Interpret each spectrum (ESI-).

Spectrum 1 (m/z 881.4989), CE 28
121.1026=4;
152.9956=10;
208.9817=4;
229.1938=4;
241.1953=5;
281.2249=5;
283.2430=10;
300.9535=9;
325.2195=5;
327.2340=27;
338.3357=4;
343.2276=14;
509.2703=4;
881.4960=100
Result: Tentative composition C50H74O11P-. Eluted at 6.3 min.
Fragment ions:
881.4960 C50H74O11P- (precursor)
343.2276 C22H31O3-
327.2340 C22H31O2-
283.2430 C21H31-
281.2249 C14H34O3P-
152.9956 C3H6O5P-
121.1026 C9H13-

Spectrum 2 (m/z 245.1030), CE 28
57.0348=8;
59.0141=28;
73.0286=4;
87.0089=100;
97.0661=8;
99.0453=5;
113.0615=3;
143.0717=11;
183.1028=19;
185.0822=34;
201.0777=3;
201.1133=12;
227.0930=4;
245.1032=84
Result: Ion formula C11H17O6-; adduct and structure open. Eluted at 6.4 min.
Fragment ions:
245.1032 C11H17O6- (precursor)
201.1133 C10H17O4-
185.0822 C9H13O4-
183.1028 C10H15O3-
143.0717 C7H11O3-
99.0453 C5H7O2-
97.0661 C6H9O-
87.0089 C3H3O3-
59.0141 C2H3O2-
57.0348 C3H5O-

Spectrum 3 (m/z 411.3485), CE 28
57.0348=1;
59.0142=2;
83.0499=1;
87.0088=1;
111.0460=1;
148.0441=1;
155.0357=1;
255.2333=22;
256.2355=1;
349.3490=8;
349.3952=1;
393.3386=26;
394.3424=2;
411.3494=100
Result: Ion formula C25H47O4-; adduct and structure open. Eluted at 6.5 min.
Fragment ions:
411.3494 C25H47O4- (precursor)
393.3386 C25H45O3-
349.3490 C24H45O-
255.2333 C16H31O2-
111.0460 C6H7O2-
59.0142 C2H3O2-

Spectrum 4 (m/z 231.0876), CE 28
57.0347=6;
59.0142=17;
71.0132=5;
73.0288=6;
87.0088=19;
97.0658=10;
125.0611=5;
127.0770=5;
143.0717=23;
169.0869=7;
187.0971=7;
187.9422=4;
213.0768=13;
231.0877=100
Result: Ion formula C10H15O6-; adduct and structure open. Eluted at 6.3 min.
Fragment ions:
231.0877 C10H15O6- (precursor)
213.0768 C10H13O5-
187.0971 C9H15O4-
169.0869 C9H13O3-
143.0717 C7H11O3-
127.0770 C7H11O2-
125.0611 C7H9O2-
97.0658 C6H9O-
87.0088 C3H3O3-
73.0288 C3H5O2-
71.0132 C3H3O2-
59.0142 C2H3O2-
57.0347 C3H5O-

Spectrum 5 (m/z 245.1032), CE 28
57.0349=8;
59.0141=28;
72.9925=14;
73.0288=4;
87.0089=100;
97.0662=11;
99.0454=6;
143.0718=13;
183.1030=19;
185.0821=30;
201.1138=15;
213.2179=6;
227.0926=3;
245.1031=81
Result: Ion formula C11H17O6-; adduct and structure open. Eluted at 6.5 min.
Fragment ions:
245.1031 C11H17O6- (precursor)
201.1138 C10H17O4-
185.0821 C9H13O4-
183.1030 C10H15O3-
143.0718 C7H11O3-
99.0454 C5H7O2-
97.0662 C6H9O-
87.0089 C3H3O3-
73.0288 C3H5O2-
72.9925 C2HO3-
59.0141 C2H3O2-
57.0349 C3H5O-

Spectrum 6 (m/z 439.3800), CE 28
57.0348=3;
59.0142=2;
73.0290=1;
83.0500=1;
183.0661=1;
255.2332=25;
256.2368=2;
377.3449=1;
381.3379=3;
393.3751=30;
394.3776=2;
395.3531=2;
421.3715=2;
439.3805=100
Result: Ion formula C27H51O4-; adduct and structure open. Eluted at 6.4 min.
Fragment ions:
439.3805 C27H51O4- (precursor)
395.3531 C25H47O3-
393.3751 C26H49O2-
381.3379 C24H45O3-
255.2332 C16H31O2-
83.0500 C5H7O-
73.0290 C3H5O2-
59.0142 C2H3O2-
57.0348 C3H5O-

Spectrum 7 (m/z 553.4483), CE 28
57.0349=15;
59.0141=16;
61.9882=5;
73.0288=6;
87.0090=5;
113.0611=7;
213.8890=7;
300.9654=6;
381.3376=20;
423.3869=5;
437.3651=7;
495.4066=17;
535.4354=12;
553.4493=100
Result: Ion formula C33H61O6-; adduct and structure open. Eluted at 6.4 min.
Fragment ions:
553.4493 C33H61O6- (precursor)
535.4354 C33H59O5-
495.4066 C30H55O5-
437.3651 C27H49O4-
381.3376 C24H45O3-
113.0611 C6H9O2-
87.0090 C3H3O3-
73.0288 C3H5O2-
59.0141 C2H3O2-
57.0349 C3H5O-

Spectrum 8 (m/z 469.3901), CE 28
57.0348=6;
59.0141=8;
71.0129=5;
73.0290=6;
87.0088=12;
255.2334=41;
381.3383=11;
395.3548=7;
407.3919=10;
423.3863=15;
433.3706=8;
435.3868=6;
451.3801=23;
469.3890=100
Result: Ion formula C28H53O5-; adduct and structure open. Eluted at 6.5 min.
Fragment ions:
469.3890 C28H53O5- (precursor)
451.3801 C28H51O4-
433.3706 C28H49O3-
423.3863 C27H51O3-
395.3548 C25H47O3-
381.3383 C24H45O3-
255.2334 C16H31O2-
87.0088 C3H3O3-
73.0290 C3H5O2-
59.0141 C2H3O2-
57.0348 C3H5O-

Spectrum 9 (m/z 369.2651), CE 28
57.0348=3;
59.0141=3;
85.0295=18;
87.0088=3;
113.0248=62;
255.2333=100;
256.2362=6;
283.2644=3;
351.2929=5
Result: Ion formula C21H37O5-; adduct and structure open. Class: Fatty Acyls. Eluted at 6.4 min.
Fragment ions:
255.2333 C16H31O2-
113.0248 C5H5O3-
85.0295 C4H5O2-

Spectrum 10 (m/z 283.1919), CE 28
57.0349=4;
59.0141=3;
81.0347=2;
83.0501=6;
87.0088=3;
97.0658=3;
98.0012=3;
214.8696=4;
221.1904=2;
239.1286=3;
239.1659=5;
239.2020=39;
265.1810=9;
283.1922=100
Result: Likely formula C16H28O4 ([M-H]-, ion C16H27O4-). Eluted at 6.4 min.
Fragment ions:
283.1922 C16H27O4- (precursor)
265.1810 C16H25O3-
239.2020 C15H27O2-
239.1659 C14H23O3-
239.1286 C13H19O4-
97.0658 C6H9O-
87.0088 C3H3O3-
83.0501 C5H7O-
81.0347 C5H5O-
59.0141 C2H3O2-
57.0349 C3H5O-

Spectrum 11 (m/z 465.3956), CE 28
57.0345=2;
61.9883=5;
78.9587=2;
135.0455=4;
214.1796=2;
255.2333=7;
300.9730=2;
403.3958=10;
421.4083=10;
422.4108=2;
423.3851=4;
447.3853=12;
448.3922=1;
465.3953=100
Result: Ion formula C29H53O4-; adduct and structure open. Eluted at 6.6 min.
Fragment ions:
465.3953 C29H53O4- (precursor)
447.3853 C29H51O3-
423.3851 C27H51O3-
403.3958 C28H51O-
255.2333 C16H31O2-
135.0455 C8H7O2-
57.0345 C3H5O-

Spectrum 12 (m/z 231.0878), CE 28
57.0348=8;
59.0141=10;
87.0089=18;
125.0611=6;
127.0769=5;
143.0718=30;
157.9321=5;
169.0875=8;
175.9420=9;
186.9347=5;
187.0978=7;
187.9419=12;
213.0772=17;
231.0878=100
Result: Ion formula C10H15O6-; adduct and structure open. Eluted at 6.6 min.
Fragment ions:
231.0878 C10H15O6- (precursor)
213.0772 C10H13O5-
187.0978 C9H15O4-
169.0875 C9H13O3-
143.0718 C7H11O3-
127.0769 C7H11O2-
125.0611 C7H9O2-
87.0089 C3H3O3-
59.0141 C2H3O2-
57.0348 C3H5O-

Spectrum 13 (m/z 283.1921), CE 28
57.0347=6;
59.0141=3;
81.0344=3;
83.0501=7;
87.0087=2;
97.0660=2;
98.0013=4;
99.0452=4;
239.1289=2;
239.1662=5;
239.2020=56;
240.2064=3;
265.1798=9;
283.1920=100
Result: Likely formula C16H28O4 ([M-H]-, ion C16H27O4-). Eluted at 6.6 min.
Fragment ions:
283.1920 C16H27O4- (precursor)
239.2020 C15H27O2-
239.1662 C14H23O3-
99.0452 C5H7O2-
97.0660 C6H9O-
83.0501 C5H7O-
81.0344 C5H5O-
59.0141 C2H3O2-
57.0347 C3H5O-

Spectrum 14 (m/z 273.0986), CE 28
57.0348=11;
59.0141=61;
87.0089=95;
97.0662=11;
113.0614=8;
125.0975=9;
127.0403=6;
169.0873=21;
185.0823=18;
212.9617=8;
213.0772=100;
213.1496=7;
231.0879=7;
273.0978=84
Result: Ion formula C12H17O7-; adduct and structure open. Eluted at 6.6 min.
Fragment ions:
273.0978 C12H17O7- (precursor)
231.0879 C10H15O6-
213.0772 C10H13O5-
185.0823 C9H13O4-
169.0873 C9H13O3-
127.0403 C6H7O3-
125.0975 C8H13O-
113.0614 C6H9O2-
97.0662 C6H9O-
87.0089 C3H3O3-
59.0141 C2H3O2-
57.0348 C3H5O-

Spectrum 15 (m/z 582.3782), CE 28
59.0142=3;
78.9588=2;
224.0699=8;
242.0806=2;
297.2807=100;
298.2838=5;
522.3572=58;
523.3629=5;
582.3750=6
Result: Level 3: LPC 19:0 | C27H56NO7P | [M+HCOO]-. Eluted at 6.6 min.
Fragment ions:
582.3750 C28H57NO9P- (precursor)
522.3572 C26H53NO7P-
297.2807 C19H37O2-
224.0699 C7H15NO5P-

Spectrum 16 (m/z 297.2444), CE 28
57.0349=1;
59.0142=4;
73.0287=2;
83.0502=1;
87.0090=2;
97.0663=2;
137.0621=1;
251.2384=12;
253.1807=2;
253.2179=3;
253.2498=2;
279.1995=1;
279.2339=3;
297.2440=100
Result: Ion formula C18H33O3-; adduct and structure open. Eluted at 6.3 min.
Fragment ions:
297.2440 C18H33O3- (precursor)
279.2339 C18H31O2-
253.2179 C16H29O2-
253.1807 C15H25O3-
251.2384 C17H31O-
97.0663 C6H9O-
87.0090 C3H3O3-
83.0502 C5H7O-
73.0287 C3H5O2-
59.0142 C2H3O2-
57.0349 C3H5O-

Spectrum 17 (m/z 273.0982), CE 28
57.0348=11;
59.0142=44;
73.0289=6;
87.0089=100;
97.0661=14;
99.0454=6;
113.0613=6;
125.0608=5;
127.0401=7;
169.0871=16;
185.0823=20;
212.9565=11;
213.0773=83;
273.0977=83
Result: Ion formula C12H17O7-; adduct and structure open. Eluted at 6.4 min.
Fragment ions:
273.0977 C12H17O7- (precursor)
213.0773 C10H13O5-
185.0823 C9H13O4-
169.0871 C9H13O3-
127.0401 C6H7O3-
125.0608 C7H9O2-
113.0613 C6H9O2-
99.0454 C5H7O2-
97.0661 C6H9O-
87.0089 C3H3O3-
73.0289 C3H5O2-
59.0142 C2H3O2-
57.0348 C3H5O-

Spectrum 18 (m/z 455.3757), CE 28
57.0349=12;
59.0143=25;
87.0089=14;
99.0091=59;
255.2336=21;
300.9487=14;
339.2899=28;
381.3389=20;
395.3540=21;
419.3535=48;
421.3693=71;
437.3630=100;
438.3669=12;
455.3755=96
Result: Ion formula C27H51O5-; adduct and structure open. Eluted at 6.3 min.
Fragment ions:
455.3755 C27H51O5- (precursor)
437.3630 C27H49O4-
419.3535 C27H47O3-
395.3540 C25H47O3-
381.3389 C24H45O3-
339.2899 C21H39O3-
255.2336 C16H31O2-
99.0091 C4H3O3-
87.0089 C3H3O3-
59.0143 C2H3O2-
57.0349 C3H5O-

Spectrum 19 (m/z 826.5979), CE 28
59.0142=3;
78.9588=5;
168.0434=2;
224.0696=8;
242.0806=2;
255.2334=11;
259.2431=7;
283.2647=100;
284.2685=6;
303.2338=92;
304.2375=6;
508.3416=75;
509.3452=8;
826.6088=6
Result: No confident match or formula. Eluted at 6.3 min.

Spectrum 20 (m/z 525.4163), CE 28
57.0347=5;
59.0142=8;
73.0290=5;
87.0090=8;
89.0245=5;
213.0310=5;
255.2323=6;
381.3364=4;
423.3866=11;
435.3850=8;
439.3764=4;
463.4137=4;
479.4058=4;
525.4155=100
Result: Ion formula C31H57O6-; adduct and structure open. Eluted at 6.4 min.
Fragment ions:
525.4155 C31H57O6- (precursor)
435.3850 C28H51O3-
423.3866 C27H51O3-
381.3364 C24H45O3-
255.2323 C16H31O2-
89.0245 C3H5O3-
87.0090 C3H3O3-
73.0290 C3H5O2-
59.0142 C2H3O2-
57.0347 C3H5O-

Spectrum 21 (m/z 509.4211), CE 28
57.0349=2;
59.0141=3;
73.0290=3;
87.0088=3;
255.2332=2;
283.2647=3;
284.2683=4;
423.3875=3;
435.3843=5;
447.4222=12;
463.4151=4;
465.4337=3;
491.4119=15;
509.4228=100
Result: Ion formula C31H57O5-; adduct and structure open. Eluted at 6.5 min.
Fragment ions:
509.4228 C31H57O5- (precursor)
491.4119 C31H55O4-
465.4337 C30H57O3-
463.4151 C30H55O3-
447.4222 C30H55O2-
435.3843 C28H51O3-
283.2647 C18H35O2-
255.2332 C16H31O2-
87.0088 C3H3O3-
73.0290 C3H5O2-
59.0141 C2H3O2-
57.0349 C3H5O-

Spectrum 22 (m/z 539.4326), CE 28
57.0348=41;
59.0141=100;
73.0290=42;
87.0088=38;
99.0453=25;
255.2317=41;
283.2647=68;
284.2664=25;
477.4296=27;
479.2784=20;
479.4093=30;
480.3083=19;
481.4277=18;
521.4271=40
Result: Ion formula C32H59O6-; adduct and structure open. Eluted at 6.4 min.
Fragment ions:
481.4277 C30H57O4-
479.4093 C30H55O4-
283.2647 C18H35O2-
99.0453 C5H7O2-
87.0088 C3H3O3-
73.0290 C3H5O2-
59.0141 C2H3O2-
57.0348 C3H5O-

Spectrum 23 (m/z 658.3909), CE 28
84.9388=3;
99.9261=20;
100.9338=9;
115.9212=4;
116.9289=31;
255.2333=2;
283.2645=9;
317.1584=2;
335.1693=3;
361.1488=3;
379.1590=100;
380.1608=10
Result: No annotation. Eluted at 6.5 min.

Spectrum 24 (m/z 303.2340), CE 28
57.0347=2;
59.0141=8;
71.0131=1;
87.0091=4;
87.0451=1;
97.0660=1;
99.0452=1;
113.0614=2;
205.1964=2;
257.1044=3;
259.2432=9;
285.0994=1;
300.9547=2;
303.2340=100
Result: Ion formula C20H31O2-; adduct and structure open. Possibly formed in the source. Eluted at 6.6 min.
Fragment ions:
303.2340 C20H31O2- (precursor)
259.2432 C19H31-
205.1964 C15H25-
113.0614 C6H9O2-
99.0452 C5H7O2-
97.0660 C6H9O-
87.0451 C4H7O2-
71.0131 C3H3O2-
59.0141 C2H3O2-
57.0347 C3H5O-

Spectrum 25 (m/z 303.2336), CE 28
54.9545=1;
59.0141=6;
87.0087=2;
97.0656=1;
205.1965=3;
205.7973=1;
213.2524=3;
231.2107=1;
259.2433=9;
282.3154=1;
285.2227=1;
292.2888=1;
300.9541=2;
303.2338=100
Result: Ion formula C20H31O2-; adduct and structure open. Class: Fatty Acyls. Possibly formed in the source. Eluted at 6.5 min.
Fragment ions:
303.2338 C20H31O2- (precursor)
285.2227 C20H29O-
259.2433 C19H31-
205.1965 C15H25-
97.0656 C6H9O-
59.0141 C2H3O2-

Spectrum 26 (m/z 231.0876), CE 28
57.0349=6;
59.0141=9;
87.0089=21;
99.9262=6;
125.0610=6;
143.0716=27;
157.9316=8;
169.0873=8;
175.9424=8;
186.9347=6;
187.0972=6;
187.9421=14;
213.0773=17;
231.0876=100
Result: Ion formula C10H15O6-; adduct and structure open. Eluted at 6.4 min.
Fragment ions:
231.0876 C10H15O6- (precursor)
213.0773 C10H13O5-
187.0972 C9H15O4-
169.0873 C9H13O3-
143.0716 C7H11O3-
125.0610 C7H9O2-
87.0089 C3H3O3-
59.0141 C2H3O2-
57.0349 C3H5O-

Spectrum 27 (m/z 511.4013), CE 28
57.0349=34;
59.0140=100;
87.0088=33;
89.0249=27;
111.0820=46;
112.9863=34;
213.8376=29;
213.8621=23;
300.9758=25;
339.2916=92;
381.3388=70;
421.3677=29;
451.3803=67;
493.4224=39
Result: Ion formula C30H55O6-; adduct and structure open. Eluted at 6.3 min.
Fragment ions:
451.3803 C28H51O4-
421.3677 C27H49O3-
381.3388 C24H45O3-
339.2916 C21H39O3-
111.0820 C7H11O-
89.0249 C3H5O3-
87.0088 C3H3O3-
59.0140 C2H3O2-
57.0349 C3H5O-

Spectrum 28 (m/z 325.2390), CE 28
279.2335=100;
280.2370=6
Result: Ion formula C19H33O4-; adduct and structure open. Eluted at 6.5 min.
Fragment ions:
279.2335 C18H31O2-

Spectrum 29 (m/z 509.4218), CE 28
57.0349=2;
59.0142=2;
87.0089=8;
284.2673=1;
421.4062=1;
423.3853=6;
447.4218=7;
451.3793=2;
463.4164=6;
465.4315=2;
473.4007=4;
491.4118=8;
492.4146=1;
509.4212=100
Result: Ion formula C31H57O5-; adduct and structure open. Eluted at 6.6 min.
Fragment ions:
509.4212 C31H57O5- (precursor)
491.4118 C31H55O4-
473.4007 C31H53O3-
465.4315 C30H57O3-
463.4164 C30H55O3-
451.3793 C28H51O4-
447.4218 C30H55O2-
423.3853 C27H51O3-
421.4062 C28H53O2-
87.0089 C3H3O3-
59.0142 C2H3O2-
57.0349 C3H5O-

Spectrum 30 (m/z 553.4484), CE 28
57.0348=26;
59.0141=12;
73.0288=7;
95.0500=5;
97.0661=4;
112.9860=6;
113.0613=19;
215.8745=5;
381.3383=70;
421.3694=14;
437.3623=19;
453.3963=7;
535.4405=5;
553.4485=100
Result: Ion formula C33H61O6-; adduct and structure open. Eluted at 6.3 min.
Fragment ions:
553.4485 C33H61O6- (precursor)
453.3963 C28H53O4-
421.3694 C27H49O3-
381.3383 C24H45O3-
113.0613 C6H9O2-
97.0661 C6H9O-
95.0500 C6H7O-
73.0288 C3H5O2-
59.0141 C2H3O2-
57.0348 C3H5O-

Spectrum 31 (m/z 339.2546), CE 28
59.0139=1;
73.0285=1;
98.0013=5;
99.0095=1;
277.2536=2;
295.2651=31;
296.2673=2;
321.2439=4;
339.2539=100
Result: Likely formula C20H36O4 ([M-H]-, ion C20H35O4-). Class: Fatty Acyls. Eluted at 6.4 min.
Fragment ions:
339.2539 C20H35O4- (precursor)
321.2439 C20H33O3-
295.2651 C19H35O2-
277.2536 C19H33O-
98.0013 C4H2O3-•
59.0139 C2H3O2-

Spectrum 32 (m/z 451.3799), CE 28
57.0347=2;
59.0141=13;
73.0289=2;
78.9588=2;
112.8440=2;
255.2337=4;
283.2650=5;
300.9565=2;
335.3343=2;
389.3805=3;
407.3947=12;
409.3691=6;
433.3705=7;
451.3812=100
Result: Likely formula C28H52O4 ([M-H]-, ion C28H51O4-). Eluted at 6.3 min.
Fragment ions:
451.3812 C28H51O4- (precursor)
433.3705 C28H49O3-
409.3691 C26H49O3-
389.3805 C27H49O-
283.2650 C18H35O2-
255.2337 C16H31O2-
73.0289 C3H5O2-
59.0141 C2H3O2-
57.0347 C3H5O-

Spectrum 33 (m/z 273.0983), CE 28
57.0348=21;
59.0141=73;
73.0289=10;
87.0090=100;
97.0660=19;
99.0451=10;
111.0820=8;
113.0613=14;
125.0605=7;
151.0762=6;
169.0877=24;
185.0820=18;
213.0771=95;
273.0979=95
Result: Ion formula C12H17O7-; adduct and structure open. Eluted at 6.3 min.
Fragment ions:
273.0979 C12H17O7- (precursor)
213.0771 C10H13O5-
185.0820 C9H13O4-
169.0877 C9H13O3-
151.0762 C9H11O2-
125.0605 C7H9O2-
113.0613 C6H9O2-
111.0820 C7H11O-
99.0451 C5H7O2-
97.0660 C6H9O-
87.0090 C3H3O3-
73.0289 C3H5O2-
59.0141 C2H3O2-
57.0348 C3H5O-

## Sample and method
Sample origin: Mus musculus
MS platform: Thermo Q Exactive HF hybrid Orbitrap
Study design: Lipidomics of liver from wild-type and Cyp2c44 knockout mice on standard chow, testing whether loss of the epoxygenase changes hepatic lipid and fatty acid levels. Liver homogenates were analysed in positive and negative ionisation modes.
Medium: standard chow diet
Material: liver
Title: Untargeted lipidomics of WT and Cyp2c44(-/-) mice liver.
